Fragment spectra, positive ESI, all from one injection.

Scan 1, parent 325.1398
83.049=3 "C5H7O+"; 93.070=3 "C7H9+"; 105.070=3 "C8H9+"; 110.060=3 "C6H8NO+"; 111.044=3 "C6H7O2+"; 122.071=3; 123.080=4 "C8H11O+"; 124.076=3 "C7H10NO+"; 140.071=3 "C7H10NO2+"; 164.071=3 "C9H10NO2+"; 173.097=4 "C12H13O+"; 187.076=3 "C12H11O2+"; 189.091=3 "C12H13O2+"; 190.086=3 "C11H12NO2+"; 218.118=3 "C13H16NO2+"; 220.097=4 "C12H14NO3+"; 231.114=3 "C13H15N2O2+ loss of C2H6O4"; 234.113=3 "C13H16NO3+ loss of C2H5NO3"; 246.113=3 "C14H16NO3+ loss of CH5NO3"; 247.111=5; 261.122=7; 262.107=5 "C14H16NO4+ loss of CH5NO2"; 263.140=3 "C14H19N2O3+ loss of CH2O3"; 265.119=4 "C13H17N2O4+ loss of C2H4O2"; 275.103=5 "C14H15N2O4+ loss of CH6O2"; 279.096=3; 279.133=9 "C14H19N2O4+ loss of CH2O2"; 280.119=4 "C14H18NO5+ loss of CH3NO"; 289.118=10 "C15H17N2O4+ loss of 2 H2O"; 290.103=3 "C15H16NO5+ loss of H2O + NH3"; 293.115=5; 307.090=7; 307.129=36 "C15H19N2O5+ loss of H2O"; 307.165=5; 308.114=8 "C15H18NO6+ loss of NH3"; 325.141=100 "C15H21N2O6+ (precursor)"
Assignment: Composition C15H21N2O6+; not identified further. Eluted at 134 s.

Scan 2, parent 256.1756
89.060=100 "C4H9O2+ (*CCOCCO)"; 133.086=70 "C6H13O3+ (*CCOCCOCCO)"; 151.097=6 "C6H15O4+ (*OCCOCCOCCO)"; 177.112=11 "C8H17O4+ (*CCOCCOCCOCCO)"; 195.123=5 "C8H19O5+ (*OCCOCCOCCOCCO)"; 239.149=79 "C10H23O6+ loss of NH3"
Assignment: pentaethylene glycol, OCCOCCOCCOCCOCCO; C10H22O6, [M+NH4]+. No standard was run. Eluted at 149 s.
Ranked candidates for C10H22O6 [M+NH4]+: pentaethylene glycol, OCCOCCOCCOCCOCCO 91%; something else 9%

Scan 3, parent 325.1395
110.060=3 "C6H8NO+"; 116.071=4 "C5H10NO2+"; 124.075=6 "C7H10NO+"; 137.095=3 "C9H13O+"; 145.101=4 "C11H13+"; 173.096=5 "C12H13O+"; 176.107=3 "C11H14NO+"; 190.123=4 "C12H16NO+"; 192.138=4 "C12H18NO+"; 193.142=5; 202.086=3 "C12H12NO2+"; 216.103=4 "C13H14NO2+"; 218.118=5 "C13H16NO2+"; 220.098=3 "C12H14NO3+"; 221.129=5 "C12H17N2O2+"; 234.113=4 "C13H16NO3+ loss of C2H5NO3"; 235.145=5; 237.088=4 "C11H13N2O4+ loss of C4H8O2"; 247.107=4 "C13H15N2O3+ loss of C2H6O3"; 248.092=4 "C13H14NO4+ loss of C2H7NO2"; 261.123=7 "C14H17N2O3+ loss of CH2O2 + H2O"; 262.107=6 "C14H16NO4+ loss of CH5NO2"; 263.139=3 "C14H19N2O3+ loss of CH2O3"; 265.118=5 "C13H17N2O4+ loss of C2H4O2"; 275.103=3 "C14H15N2O4+ loss of CH6O2"; 279.095=3; 279.134=20 "C14H19N2O4+ loss of CH2O2"; 280.116=5; 289.116=13; 290.103=7 "C15H16NO5+ loss of H2O + NH3"; 293.113=7 "C14H17N2O5+ loss of CH4O"; 307.089=5; 307.129=35 "C15H19N2O5+ loss of H2O"; 307.166=6; 308.112=13 "C15H18NO6+ loss of NH3"; 325.140=100 "C15H21N2O6+ (precursor)"
Assignment: Composition C15H21N2O6+; not identified further. Eluted at 149 s.

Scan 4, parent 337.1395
83.049=3 "C5H7O+"; 85.029=3 "C4H5O2+"; 95.049=3 "C6H7O+"; 99.044=4 "C5H7O2+"; 111.044=4 "C6H7O2+"; 119.086=4 "C9H11+"; 138.055=3 "C7H8NO2+"; 147.081=4 "C10H11O+"; 152.071=3 "C8H10NO2+"; 159.081=3 "C11H11O+"; 162.092=4 "C10H12NO+"; 168.065=2 "C8H10NO3+"; 185.095=3; 199.076=3 "C13H11O2+"; 202.086=3 "C12H12NO2+"; 259.110=2; 263.102=3 "C13H15N2O4+ loss of C3H6O2"; 273.121=5 "C12H19NO6+•"; 273.148=2; 274.108=3 "C15H16NO4+ loss of CH5NO2"; 275.105=2; 275.139=6 "C15H19N2O3+ loss of CH2O3"; 277.119=9 "C14H17N2O4+ loss of C2H4O2"; 291.096=7; 291.133=12; 292.119=4 "C15H18NO5+ loss of CH3NO"; 293.151=4; 301.117=5; 305.114=5 "C15H17N2O5+ loss of CH4O"; 305.153=4; 319.092=8; 319.128=33 "C16H19N2O5+ loss of H2O"; 319.165=7; 320.116=11; 320.159=3; 337.140=100 "C16H21N2O6+ (precursor)"
Assignment: Composition C16H21N2O6+; not identified further. Eluted at 150 s.

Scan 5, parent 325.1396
83.049=4 "C5H7O+"; 97.065=3 "C6H9O+"; 99.044=4 "C5H7O2+"; 109.065=3 "C7H9O+"; 110.060=4 "C6H8NO+"; 124.076=5 "C7H10NO+"; 162.091=4 "C10H12NO+"; 164.071=3 "C9H10NO2+"; 173.096=6 "C12H13O+"; 176.107=5 "C11H14NO+"; 187.075=3 "C12H11O2+"; 187.112=4 "C13H15O+"; 218.118=4 "C13H16NO2+"; 220.097=5 "C12H14NO3+"; 231.113=4 "C13H15N2O2+ loss of C2H6O4"; 234.112=3; 244.097=3 "C14H14NO3+ loss of CH7NO3"; 246.113=4 "C14H16NO3+ loss of CH5NO3"; 247.108=4 "C13H15N2O3+ loss of C2H6O3"; 261.123=8; 262.108=6 "C14H16NO4+ loss of CH5NO2"; 263.139=5 "C14H19N2O3+ loss of CH2O3"; 265.119=5 "C13H17N2O4+ loss of C2H4O2"; 275.104=7 "C14H15N2O4+ loss of CH6O2"; 279.094=4; 279.134=12 "C14H19N2O4+ loss of CH2O2"; 280.119=6 "C14H18NO5+ loss of CH3NO"; 281.150=4 "C14H21N2O4+ loss of CO2"; 289.117=10; 290.101=6; 293.115=5; 307.091=7; 307.129=45 "C15H19N2O5+ loss of H2O"; 307.166=4; 308.111=13; 325.141=100 "C15H21N2O6+ (precursor)"
Assignment: Composition C15H21N2O6+; not identified further. Eluted at 141 s.

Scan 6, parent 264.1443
86.060=10 "C4H8NO+"; 104.071=100 "C4H10NO2+"; 111.044=7 "C6H7O2+"; 115.076=5 "C6H11O2+"; 122.081=4 "C4H12NO3+"; 143.071=3; 246.112=8; 246.154=3
Assignment: Likely formula C11H21NO6 ([M+H]+, ion C11H22NO6+). Eluted at 135 s.

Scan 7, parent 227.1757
79.054=2 "C6H7+"; 96.081=19 "C6H10N+"; 97.065=1 "C6H9O+"; 100.112=5 "C6H14N+"; 113.107=4 "C6H13N2+"; 114.091=14 "C6H12NO+"; 115.075=1; 126.055=1; 167.070=1; 209.165=25 "C12H21N2O+ loss of H2O"; 227.176=100 "C12H23N2O2+ (precursor)"
Assignment: Composition C12H23N2O2+; not identified further. Eluted at 143 s.

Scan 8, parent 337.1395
87.044=1; 95.049=2 "C6H7O+"; 99.044=2 "C5H7O2+"; 101.060=6 "C5H9O2+"; 111.044=2 "C6H7O2+"; 124.076=2 "C7H10NO+"; 129.055=2 "C6H9O3+"; 131.086=1; 149.060=1 "C9H9O2+"; 161.097=2 "C11H13O+"; 175.076=2 "C11H11O2+"; 185.096=1 "C13H13O+"; 205.098=2 "C11H13N2O2+"; 230.118=1; 241.097=1; 246.099=1; 258.112=1; 259.108=2 "C14H15N2O3+ loss of C2H6O3"; 273.122=5 "C12H19NO6+•"; 274.108=2 "C15H16NO4+ loss of CH5NO2"; 275.140=6 "C15H19N2O3+ loss of CH2O3"; 277.119=3 "C14H17N2O4+ loss of C2H4O2"; 291.097=3 "C14H15N2O5+ loss of C2H6O"; 291.133=6 "C15H19N2O4+ loss of CH2O2"; 292.117=2 "C15H18NO5+ loss of CH3NO"; 293.150=3 "C15H21N2O4+ loss of CO2"; 301.118=12 "C16H17N2O4+ loss of 2 H2O"; 301.149=1; 302.099=1; 305.114=4 "C15H17N2O5+ loss of CH4O"; 319.091=5; 319.129=29 "C16H19N2O5+ loss of H2O"; 319.165=5; 320.078=1; 320.116=4; 337.140=100 "C16H21N2O6+ (precursor)"
Assignment: Likely formula C16H20N2O6 ([M+H]+, ion C16H21N2O6+). Eluted at 142 s.

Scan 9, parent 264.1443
86.060=10 "C4H8NO+"; 104.071=100 "C4H10NO2+"; 111.044=7 "C6H7O2+"; 115.075=4 "C6H11O2+"; 122.081=4 "C4H12NO3+"; 246.133=4 "C11H20NO5+ loss of H2O"; 264.141=12
Assignment: Likely formula C11H21NO6 ([M+H]+, ion C11H22NO6+). Eluted at 153 s.

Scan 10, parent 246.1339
82.065=12 "C5H8N+"; 83.049=2 "C5H7O+"; 84.045=3 "C4H6NO+"; 86.060=5 "C4H8NO+"; 87.044=4 "C4H7O2+"; 96.045=5 "C5H6NO+"; 99.044=2 "C5H7O2+"; 104.071=5 "C4H10NO2+"; 110.060=25 "C6H8NO+"; 111.044=7 "C6H7O2+"; 116.071=4 "C5H10NO2+"; 117.074=3; 125.060=4 "C7H9O2+"; 126.055=4 "C6H8NO2+"; 128.071=11 "C6H10NO2+"; 136.076=6 "C8H10NO+"; 139.039=2; 140.071=7 "C7H10NO2+"; 142.086=10 "C7H12NO2+"; 148.076=3 "C9H10NO+ loss of C2H10O4"; 150.092=3 "C9H12NO+ loss of C2H8O4"; 158.082=4 "C7H12NO3+ loss of C4H8O2"; 158.101=2; 166.086=3 "C9H12NO2+ loss of C2H8O3"; 168.066=2 "C8H10NO3+ loss of C3H10O2"; 168.102=3 "C9H14NO2+ loss of C2H6O3"; 169.049=2 "C8H9O4+ loss of C3H11NO"; 172.098=4 "C8H14NO3+ loss of C3H6O2"; 178.086=3 "C10H12NO2+ loss of CH8O3"; 180.102=15 "C10H14NO2+ loss of CH6O3"; 196.097=18 "C10H14NO3+ loss of CH6O2"; 214.108=28 "C10H16NO4+ loss of CH4O"; 218.121=5; 228.123=7 "C11H18NO4+ loss of H2O"; 228.159=4; 246.133=100 "C11H20NO5+ (precursor)"
Assignment: Composition C11H20NO5+; not identified further. Eluted at 136 s.

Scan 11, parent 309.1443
95.049=2 "C6H7O+"; 105.070=3 "C8H9+"; 109.065=2 "C7H9O+"; 110.060=2 "C6H8NO+"; 119.086=2 "C9H11+"; 124.076=4 "C7H10NO+"; 140.071=2 "C7H10NO2+"; 145.101=2 "C11H13+"; 147.092=4 "C9H11N2+"; 157.102=2 "C12H13+"; 159.081=2 "C11H11O+"; 161.096=2 "C11H13O+"; 174.092=2 "C11H12NO+"; 175.075=2 "C11H11O2+"; 185.097=2 "C13H13O+"; 203.107=3 "C13H15O2+"; 204.102=2 "C12H14NO2+"; 205.095=2; 220.097=2 "C12H14NO3+ loss of C3H7NO2"; 223.108=3 "C11H15N2O3+ loss of C4H6O2"; 228.103=2 "C14H14NO2+ loss of CH7NO3"; 246.113=2 "C14H16NO3+ loss of CH5NO2"; 247.107=3 "C13H15N2O3+ loss of C2H6O2"; 247.146=3; 249.123=2 "C13H17N2O3+ loss of C2H4O2"; 259.109=3 "C14H15N2O3+ loss of CH6O2"; 263.103=4 "C13H15N2O4+ loss of C2H6O"; 263.139=5 "C14H19N2O3+ loss of CH2O2"; 264.123=2 "C14H18NO4+ loss of CH3NO"; 273.123=5 "C15H17N2O3+ loss of 2 H2O"; 277.118=8 "C14H17N2O4+ loss of CH4O"; 291.098=8; 291.134=24 "C15H19N2O4+ loss of H2O"; 291.171=3; 292.119=6; 309.145=100 "C15H21N2O5+ (precursor)"
Assignment: Composition C15H21N2O5+; not identified further. Eluted at 151 s.

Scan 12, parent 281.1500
97.065=1 "C6H9O+"; 99.044=2 "C5H7O2+"; 105.070=1 "C8H9+"; 110.060=2 "C6H8NO+"; 111.044=2 "C6H7O2+"; 121.065=1 "C8H9O+"; 124.076=2 "C7H10NO+"; 135.081=1 "C9H11O+"; 136.062=13; 147.081=1 "C10H11O+"; 147.092=1 "C9H11N2+"; 161.096=1 "C11H13O+"; 162.041=8; 163.087=1 "C9H11N2O+"; 175.076=1 "C11H11O2+"; 176.107=2 "C11H14NO+"; 189.091=2 "C12H13O2+ loss of C2H8N2O2"; 190.086=2 "C11H12NO2+ loss of C3H9NO2"; 192.102=1 "C11H14NO2+ loss of C3H7NO2"; 193.134=2 "C11H17N2O+ loss of C3H4O3"; 218.081=1 "C12H12NO3+ loss of C2H9NO"; 218.118=2 "C13H16NO2+ loss of CH5NO2"; 219.113=1 "C12H15N2O2+ loss of C2H6O2"; 219.150=1; 221.093=1 "C11H13N2O3+ loss of C3H8O"; 235.108=3 "C12H15N2O3+ loss of C2H6O"; 235.145=3; 236.092=1 "C12H14NO4+ loss of C2H7N"; 237.125=3; 245.129=9 "C14H17N2O2+ loss of 2 H2O"; 249.125=1; 263.103=5; 263.139=19 "C14H19N2O3+ loss of H2O"; 264.085=1; 264.123=3 "C14H18NO4+ loss of NH3"; 281.151=100 "C14H21N2O4+ (precursor)"
Assignment: Composition C14H21N2O4+; not identified further. Eluted at 139 s.

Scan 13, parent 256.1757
89.060=100 "C4H9O2+ (*CCOCCO)"; 133.086=69 "C6H13O3+ (*CCOCCOCCO)"; 151.097=6 "C6H15O4+ (*OCCOCCOCCO)"; 177.112=10 "C8H17O4+ (*CCOCCOCCOCCO)"; 195.123=5 "C8H19O5+ (*OCCOCCOCCOCCO)"; 239.149=67 "C10H23O6+ loss of NH3"
Assignment: pentaethylene glycol, OCCOCCOCCOCCOCCO; C10H22O6, [M+NH4]+. No standard was run. Class: Organooxygen compounds. Eluted at 137 s.
Ranked candidates for C10H22O6 [M+NH4]+: pentaethylene glycol, OCCOCCOCCOCCOCCO 91%; something else 9%

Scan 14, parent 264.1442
86.060=11 "C4H8NO+"; 104.071=100 "C4H10NO2+"; 111.044=7 "C6H7O2+"; 115.075=4 "C6H11O2+"; 122.081=4 "C4H12NO3+"; 246.133=4 "C11H20NO5+ loss of H2O"; 264.145=12 "C11H22NO6+ (precursor)"
Assignment: Likely formula C11H21NO6 ([M+H]+, ion C11H22NO6+). Eluted at 148 s.

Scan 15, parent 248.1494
88.076=5 "C4H10NO+"; 104.071=100 "C4H10NO2+"; 112.076=8 "C6H10NO+"; 132.065=3; 142.087=5 "C7H12NO2+"; 230.081=3; 230.117=3; 230.136=4
Assignment: Tentative composition C11H22NO5+. Eluted at 149 s.

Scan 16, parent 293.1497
83.049=1 "C5H7O+"; 85.029=2 "C4H5O2+"; 87.044=1 "C4H7O2+"; 95.049=1 "C6H7O+"; 108.081=3 "C7H10N+"; 111.044=1 "C6H7O2+"; 112.076=1 "C6H10NO+"; 113.060=1 "C6H9O2+"; 124.076=1 "C7H10NO+"; 127.039=1 "C6H7O3+"; 135.092=2 "C8H11N2+"; 136.076=3 "C8H10NO+"; 139.039=2 "C7H7O3+"; 141.055=1 "C7H9O3+"; 154.086=2 "C8H12NO2+"; 159.117=1 "C12H15+"; 165.055=1 "C9H9O3+"; 169.050=1 "C8H9O4+"; 180.102=1 "C10H14NO2+"; 187.112=1 "C13H15O+"; 231.113=1 "C13H15N2O2+ loss of C2H6O2"; 233.092=1 "C12H13N2O3+ loss of C3H8O"; 247.113=1; 247.145=3; 248.129=1 "C14H18NO3+ loss of CH3NO"; 249.124=1 "C13H17N2O3+ loss of C2H4O"; 257.130=1 "C15H17N2O2+ loss of 2 H2O"; 261.124=1 "C14H17N2O3+ loss of CH4O"; 263.139=2 "C14H19N2O3+ loss of CH2O"; 265.125=1; 265.155=1 "C14H21N2O3+ loss of CO"; 275.104=3; 275.139=6 "C15H19N2O3+ loss of H2O"; 275.169=4; 276.124=1 "C15H18NO4+ loss of NH3"; 293.150=100 "C15H21N2O4+ (precursor)"
Assignment: Composition C15H21N2O4+; not identified further. Eluted at 144 s.

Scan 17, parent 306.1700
86.060=1 "C4H8NO+"; 88.076=1 "C4H10NO+"; 95.086=1 "C7H11+"; 96.081=2 "C6H10N+"; 97.065=3 "C6H9O+"; 98.068=1; 102.055=1 "C4H8NO2+"; 104.071=7 "C4H10NO2+"; 107.086=1 "C8H11+"; 110.060=1 "C6H8NO+"; 116.071=1 "C5H10NO2+"; 119.086=1 "C9H11+"; 122.081=1 "C4H12NO3+"; 124.076=1 "C7H10NO+"; 125.060=3 "C7H9O2+"; 128.071=1 "C6H10NO2+"; 153.055=1 "C8H9O3+"; 157.087=2 "C8H13O3+"; 207.102=1 "C12H15O3+ loss of C5H9NO"; 244.170=1 "C16H22NO+ loss of CH2O3"; 246.112=1 "C14H16NO3+ loss of C3H8O"; 260.128=1 "C15H18NO3+ loss of C2H6O"; 260.167=1; 274.144=2 "C16H20NO3+ loss of CH4O"; 288.091=1; 288.127=2; 288.161=1; 288.195=1; 289.120=1; 289.156=1; 306.171=100 "C17H24NO4+ (precursor)"
Assignment: Composition C17H24NO4+; not identified further. Eluted at 139 s.

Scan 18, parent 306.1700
84.081=1 "C5H10N+"; 86.060=1 "C4H8NO+"; 88.076=1 "C4H10NO+"; 97.065=2 "C6H9O+"; 98.068=1; 102.055=1 "C4H8NO2+"; 102.091=1 "C5H12NO+"; 104.071=10 "C4H10NO2+"; 118.086=1 "C5H12NO2+"; 120.102=2 "C5H14NO2+"; 122.081=1 "C4H12NO3+"; 124.076=1 "C7H10NO+"; 125.060=2 "C7H9O2+"; 153.055=1 "C8H9O3+"; 157.086=1 "C8H13O3+"; 181.043=1; 246.150=1 "C15H20NO2+ loss of C2H4O2"; 260.130=1; 260.165=1 "C16H22NO2+ loss of CH2O2"; 262.080=1; 262.181=1 "C16H24NO2+ loss of CO2"; 270.149=1 "C17H20NO2+ loss of 2 H2O"; 274.127=1; 288.125=1; 288.159=2 "C17H22NO3+ loss of H2O"; 288.195=1; 289.119=1; 289.154=1; 306.170=100 "C17H24NO4+ (precursor)"
Assignment: Composition C17H24NO4+; not identified further. Eluted at 146 s.

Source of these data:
Source given for the study: environmental samples
Mass spectrometer: Q Exactive
Run details: setting: coral reef, Moorea; extract: solid-phase extraction (PPL); material: reef seawater dissolved organic matter (PPL extract)
Data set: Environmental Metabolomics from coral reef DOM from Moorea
